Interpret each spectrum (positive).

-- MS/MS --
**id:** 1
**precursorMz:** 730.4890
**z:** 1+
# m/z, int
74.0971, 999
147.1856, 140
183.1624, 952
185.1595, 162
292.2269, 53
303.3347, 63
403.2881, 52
Unknown. Elutes at 417 s.

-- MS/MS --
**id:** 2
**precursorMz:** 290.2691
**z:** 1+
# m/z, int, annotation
56.0501, 120, C3H6N+
57.0706, 87, C4H9+
58.0659, 105, C3H8N+
60.0450, 49, C2H6NO+
71.0860, 42, C5H11+
74.0606, 138, C3H8NO+
88.0763, 218, C4H10NO+
118.0867, 88, C5H12NO2+
122.0817, 114, C4H12NO3+
242.2481, 719, C15H32NO+
272.2593, 42, C16H34NO2+
290.2690, 999, precursor
Likely formula C16H35NO3 ([M+H]+, ion C16H36NO3+). Class: Organonitrogen compounds. Confidence 0.90. Elutes at 422 s.
Possible structures for C16H35NO3 [M+H]+ (probability): N,N-bis(2-hydroxyethyl)dodecan-1-amine oxide, CCCCCCCCCCCC[N+]([O-])(CCO)CCO, p=0.49; not listed, p=0.51

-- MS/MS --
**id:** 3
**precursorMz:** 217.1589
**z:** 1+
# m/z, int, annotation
58.0866, 44, 
67.0549, 56, C5H7+
67.0851, 46, 
93.0337, 245, C6H5O+
93.8737, 51, 
98.0605, 142, 
109.1016, 298, C8H13+
121.0656, 56, C8H9O+
123.1169, 190, C9H15+
128.9513, 78, 
143.0854, 94, C11H11+
173.0133, 67, 
194.9433, 72, 
199.1481, 56, C15H19+
217.1588, 999, precursor
Composition C15H21O+; not identified further. Confidence 0.99. Elutes at 424 s.

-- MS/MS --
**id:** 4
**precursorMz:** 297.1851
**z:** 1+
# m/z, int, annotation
93.0702, 83, C7H9+
119.0857, 62, C9H11+
131.0856, 96, C10H11+
143.0855, 81, C11H11+
145.1013, 825, C11H13+
157.1016, 92, C12H13+
169.1012, 84, C13H13+
181.1013, 80, C14H13+
195.1173, 300, C15H15+
209.1328, 108, C16H17+
216.7458, 78, 
216.7709, 239, 
236.1555, 340, 
237.1649, 107, C18H21+
251.1789, 367, 
255.8806, 49, 
282.1599, 233, 
297.1851, 999, precursor
Composition C20H25O2+; not identified further. Class: Prenol lipids. Confidence 1.00. Elutes at 436 s.

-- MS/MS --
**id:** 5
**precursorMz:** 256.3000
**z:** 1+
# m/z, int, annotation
57.0707, 195, C4H9+
71.0862, 219, C5H11+
74.0971, 76, C4H12N+
88.0762, 74, 
144.1745, 232, C9H22N+
149.9757, 38, 
203.0485, 37, 
210.8745, 40, 
256.3000, 999, precursor
Composition C17H38N+; not identified further. Class: Organonitrogen compounds. Confidence 1.00. Elutes at 444 s.

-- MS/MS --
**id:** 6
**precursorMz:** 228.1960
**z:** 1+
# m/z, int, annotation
55.0550, 204, C4H7+
57.0707, 96, C4H9+
67.0549, 308, C5H7+
69.0705, 195, C5H9+
71.0498, 69, C4H7O+
81.0705, 434, C6H9+
83.0861, 369, C6H11+
93.0704, 90, C7H9+
95.0860, 999, C7H11+
97.1016, 180, C7H13+
109.1016, 521, C8H13+
119.0859, 92, C9H11+
133.1012, 112, C10H13+
147.1169, 81, C11H15+
163.9406, 93, 
175.1483, 287, C13H19+
181.9511, 94, 
193.1595, 112, C13H21O+
Composition C13H26NO2+; not identified further. Confidence 1.00. Elutes at 445 s.

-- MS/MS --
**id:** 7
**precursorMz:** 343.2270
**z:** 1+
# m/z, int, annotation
69.0705, 141, C5H9+
73.0652, 168, C4H9O+
115.0757, 156, C6H11O2+
155.0859, 143, C12H11+
169.1014, 999, C13H13+
177.1273, 374, C12H17O+
183.1158, 139, 
195.1163, 119, 
201.1270, 129, 
203.1415, 130, 
215.1431, 135, C15H19O+
217.1584, 154, 
223.1478, 176, 
225.1638, 707, C17H21+
241.1580, 249, 
279.2096, 218, 
297.2216, 899, C21H29O+
325.2167, 165, C22H29O2+
Composition C22H31O3+; not identified further. Confidence 1.00. Elutes at 452 s.

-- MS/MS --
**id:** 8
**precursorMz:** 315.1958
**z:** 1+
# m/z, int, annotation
68.9115, 75, 
107.0856, 88, C8H11+
175.1127, 81, C12H15O+
185.1324, 121, C14H17+
195.1160, 89, 
197.1331, 81, C15H17+
200.1509, 75, 
213.1275, 412, C15H17O+
227.1790, 105, 
241.1947, 201, 
251.1796, 385, C19H23+
254.1662, 197, 
259.1343, 96, C16H19O3+
268.7931, 74, 
269.1901, 811, C19H25O+
287.2003, 122, 
297.1855, 163, C20H25O2+
315.1958, 999, precursor
Composition C20H27O3+; not identified further. Confidence 1.00. Elutes at 457 s.

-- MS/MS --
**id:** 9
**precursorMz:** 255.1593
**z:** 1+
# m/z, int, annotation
57.0706, 183, C4H9+
83.0861, 41, C6H11+
95.0859, 76, C7H11+
107.0859, 57, C8H11+
109.1016, 253, C8H13+
111.0808, 43, C7H11O+
125.0963, 57, C8H13O+
135.0807, 49, C9H11O+
137.0959, 97, C9H13O+
139.0755, 174, C8H11O2+
149.1326, 190, C11H17+
151.1483, 148, C11H19+
153.0913, 44, C9H13O2+
167.1434, 140, C11H19O+
191.1433, 57, C13H19O+
193.1591, 41, C13H21O+
195.1382, 999, C12H19O2+
219.1448, 48, 
Likely formula C14H22O4 ([M+H]+, ion C14H23O4+). Confidence 0.91. Elutes at 462 s.

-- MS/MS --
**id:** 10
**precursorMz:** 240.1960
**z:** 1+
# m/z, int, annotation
55.0549, 100, C4H7+
67.0549, 347, C5H7+
69.0704, 147, C5H9+
79.0547, 149, C6H7+
81.0705, 624, C6H9+
83.0860, 156, C6H11+
93.0706, 170, C7H9+
95.0860, 999, C7H11+
97.1015, 106, C7H13+
107.0856, 213, C8H11+
109.1016, 238, C8H13+
121.1015, 390, C9H13+
135.1167, 129, C10H15+
145.1011, 104, C11H13+
187.1479, 132, C14H19+
216.7612, 276, 
223.1687, 82, 
240.1950, 84, precursor
Composition C14H26NO2+; not identified further. Confidence 0.99. Elutes at 472 s.

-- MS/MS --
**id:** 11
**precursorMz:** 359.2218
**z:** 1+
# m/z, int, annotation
107.0861, 255, C8H11+
165.1275, 167, C11H17O+
193.0861, 999, C11H13O3+
224.2181, 53, 
341.2111, 70, 
359.2223, 68, precursor
Composition C22H31O4+; not identified further. Confidence 1.00. Elutes at 475 s.

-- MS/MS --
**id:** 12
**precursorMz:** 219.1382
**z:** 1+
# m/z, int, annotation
53.9509, 48, 
57.0704, 46, C4H9+
72.0450, 51, 
81.0703, 53, C6H9+
107.0862, 61, C8H11+
135.0802, 42, C9H11O+
145.1011, 53, C11H13+
163.0757, 223, C10H11O2+
172.9928, 46, 
173.1313, 48, 
177.1278, 64, C12H17O+
196.0093, 47, 
203.1426, 140, 
219.1380, 999, precursor
Composition C14H19O2+; not identified further. Confidence 0.99. Elutes at 488 s.

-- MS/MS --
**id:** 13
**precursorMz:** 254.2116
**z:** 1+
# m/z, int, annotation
55.0550, 91, C4H7+
67.0549, 528, C5H7+
69.0705, 171, C5H9+
79.0547, 108, C6H7+
80.9484, 90, 
81.0705, 638, C6H9+
83.0860, 143, C6H11+
93.0698, 196, C7H9+
95.0860, 999, C7H11+
97.1014, 144, C7H13+
107.0860, 108, C8H11+
109.1015, 635, C8H13+
121.1015, 303, C9H13+
123.1169, 110, C9H15+
135.1168, 205, C10H15+
191.1797, 85, C14H23+
201.1631, 102, 
237.1853, 99, C15H25O2+
Composition C15H28NO2+; not identified further. Confidence 1.00. Elutes at 521 s.

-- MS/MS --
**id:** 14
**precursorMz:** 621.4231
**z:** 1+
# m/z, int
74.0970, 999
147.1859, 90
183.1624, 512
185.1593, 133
Not annotated. Elutes at 529 s.

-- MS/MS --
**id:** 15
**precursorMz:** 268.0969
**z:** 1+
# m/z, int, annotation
67.0227, 9, 
184.1124, 76, C13H14N+
212.0844, 10, 
212.1070, 190, C14H14NO+
221.9044, 22, 
240.0999, 10, 
268.0968, 999, precursor
Composition C16H14NO3+; not identified further. Class: Coumarins and derivatives. Confidence 1.00. Elutes at 540 s.
Possible structures (probability): Coumarin 343, O=C(O)c1cc2cc3c4c(c2oc1=O)CCCN4CCC3 as [M+H-H2O]+, p=0.30; Cc1cc(=O)oc2c1c(=O)n1c3c(cccc23)CCC1 as [M+H]+, p=0.04; not listed, p=0.66

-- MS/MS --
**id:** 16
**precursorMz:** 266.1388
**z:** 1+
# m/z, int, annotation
196.0606, 872, C9H10NO4+
224.0920, 999, C11H14NO4+
224.2061, 66, 
266.1381, 100, precursor
Composition C14H20NO4+; not identified further. Confidence 0.96. Elutes at 546 s.

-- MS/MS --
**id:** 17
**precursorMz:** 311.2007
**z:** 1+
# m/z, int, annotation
93.0703, 198, C7H9+
95.0858, 129, C7H11+
107.0856, 203, C8H11+
133.1014, 114, C10H13+
145.1014, 698, C11H13+
157.1014, 126, C12H13+
159.1170, 931, C12H15+
169.1014, 133, C13H13+
171.1174, 197, C13H15+
183.1168, 273, C14H15+
195.1176, 222, C15H15+
197.1325, 159, C15H17+
209.1327, 783, C16H17+
223.1485, 587, C17H19+
250.1710, 192, 
265.1953, 999, C20H25+
296.1772, 133, C20H24O2+•
311.2006, 935, precursor
Composition C21H27O2+; not identified further. Confidence 0.99. Elutes at 551 s.

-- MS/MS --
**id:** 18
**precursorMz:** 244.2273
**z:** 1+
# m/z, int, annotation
57.0705, 168, C4H9+
62.0607, 999, C2H8NO+
71.0864, 89, C5H11+
85.1018, 57, 
95.0857, 81, C7H11+
210.8853, 42, 
226.2186, 47, 
227.2004, 135, C14H27O2+
233.8998, 49, 
244.2264, 54, precursor
[M+H]+, C14H29NO2, C(CO)NC(=O)CCCCCCCCCCC, N-lauroylethanolamine [level 2] Chain isomers are possible. Belongs to Organonitrogen compounds. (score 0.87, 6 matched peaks). Elutes at 561 s.

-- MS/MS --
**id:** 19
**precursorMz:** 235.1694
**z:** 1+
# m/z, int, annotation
57.0704, 160, C4H9+
63.9824, 59, 
80.9483, 273, 
82.9453, 63, 
121.1010, 126, C9H13+
137.0956, 54, 
148.0721, 61, 
179.1067, 913, C11H15O2+
235.1693, 999, precursor
Likely formula C15H22O2 ([M+H]+, ion C15H23O2+). Confidence 0.98. Elutes at 568 s.
Possible structures for C15H22O2 [M+H]+ (probability): 3,5-Ditert-butyl-4-hydroxybenzaldehyde, CC(C)(C)c1cc(C=O)cc(C(C)(C)C)c1O, p=0.15; butan-2-yl 4-tert-butylbenzoate, CCC(C)OC(=O)c1ccc(C(C)(C)C)cc1, p=0.05; not listed, p=0.80

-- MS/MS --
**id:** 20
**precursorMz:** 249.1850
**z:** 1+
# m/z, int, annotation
71.0498, 164, C4H7O+
93.0703, 27, C7H9+
95.0856, 20, C7H11+
109.1012, 22, C8H13+
119.0856, 24, C9H11+
121.1014, 293, C9H13+
133.1012, 26, C10H13+
135.1171, 74, C10H15+
147.1164, 26, C11H15+
149.0966, 37, C10H13O+
161.1322, 28, C12H17+
163.1117, 72, C11H15O+
177.1273, 25, C12H17O+
179.1431, 367, C12H19O+
189.1274, 21, C13H17O+
203.1802, 24, C15H23+
231.1745, 111, C16H23O+
249.1849, 999, precursor
Likely formula C16H24O2 ([M+H]+, ion C16H25O2+). Confidence 0.93. Elutes at 569 s.

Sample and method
MS platform: Q Exactive HF
Sample metadata: run type: blank; method: LC-MS/MS positive mode, Q Exactive HF
Study: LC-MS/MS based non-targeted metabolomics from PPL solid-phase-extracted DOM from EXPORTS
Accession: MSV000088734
